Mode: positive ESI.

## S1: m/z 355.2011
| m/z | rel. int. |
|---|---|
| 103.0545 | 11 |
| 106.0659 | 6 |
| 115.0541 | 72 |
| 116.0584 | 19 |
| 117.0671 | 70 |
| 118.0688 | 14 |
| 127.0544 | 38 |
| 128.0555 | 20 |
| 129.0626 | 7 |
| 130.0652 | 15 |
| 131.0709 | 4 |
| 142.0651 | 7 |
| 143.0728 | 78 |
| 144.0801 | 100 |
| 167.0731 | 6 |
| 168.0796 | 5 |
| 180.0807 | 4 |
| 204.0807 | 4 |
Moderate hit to Yohimbine, COC(=O)C1C(O)CCC2CN3CCc4c([nH]c5ccccc45)C3CC21; C21H26N2O3 as [M+H]+. The formula is firmer than the structure.
Annotated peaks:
- 103.0545: C8H7+
- 106.0659: C7H8N+
- 115.0541: C9H7+
- 117.0671: C4H9N2O2+
- 127.0544: C10H7+
- 130.0652: C9H8N+
- 144.0801: C10H10N+
- 168.0796: C12H10N+
- 180.0807: C13H10N+

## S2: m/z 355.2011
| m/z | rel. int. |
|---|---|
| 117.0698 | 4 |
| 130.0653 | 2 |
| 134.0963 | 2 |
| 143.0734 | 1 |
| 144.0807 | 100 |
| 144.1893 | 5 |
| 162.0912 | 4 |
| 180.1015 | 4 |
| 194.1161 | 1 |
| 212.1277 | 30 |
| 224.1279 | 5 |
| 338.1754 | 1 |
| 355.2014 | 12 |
C21H26N2O3, seen as [M+H]+. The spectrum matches Yohimbine, C1CC(O)C(C(=O)OC)C2CC3c4[nH]c5ccccc5c4CCN3CC12 (MSI level 2). Compound class: Alkaloids and derivatives > Yohimbine alkaloids.
Annotated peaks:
- 117.0698: C9H9+
- 130.0653: C9H8N+ indolylmethyl (quinolinium)
- 134.0963: C9H12N+
- 144.0807: C10H10N+
- 162.0912: C10H12NO+
- 180.1015: C10H14NO2+
- 194.1161: C11H16NO2+
- 212.1277: C11H18NO3+
- 224.1279: C12H18NO3+
- 355.2014: C21H27N2O3+ (precursor)

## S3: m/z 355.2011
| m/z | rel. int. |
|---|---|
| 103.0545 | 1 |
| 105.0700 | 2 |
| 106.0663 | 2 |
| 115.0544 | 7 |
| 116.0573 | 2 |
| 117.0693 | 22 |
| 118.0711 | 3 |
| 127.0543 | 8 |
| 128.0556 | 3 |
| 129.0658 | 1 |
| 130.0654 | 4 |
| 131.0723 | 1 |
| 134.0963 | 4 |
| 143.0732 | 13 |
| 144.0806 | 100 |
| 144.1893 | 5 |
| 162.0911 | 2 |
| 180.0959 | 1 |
Putatively Yohimbine (C21H27N2O3, [M]+): COC(=O)C1C(O)CCC2C[NH+]3CCc4c([nH]c5ccccc45)C3CC21.
Annotated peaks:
- 106.0663: C7H8N+
- 115.0544: C9H7+
- 117.0693: C9H9+
- 127.0543: C10H7+
- 129.0658: C5H9N2O2+
- 130.0654: C9H8N+ indolylmethyl (quinolinium)
- 134.0963: C9H12N+
- 144.0806: C10H10N+
- 162.0911: C10H12NO+

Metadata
Material: pure compound standard: Corynanthine
Method: LC-ESI-QTOF positive mode, C18, MS/MS 30/50/70 eV
Run type: standard
Extract: methanol
Study: MetaboLights MTBLS142 - GNPS Collected tandem mass spectrometry data on monoterpene indole alkaloids from natural product chemistry research
Repository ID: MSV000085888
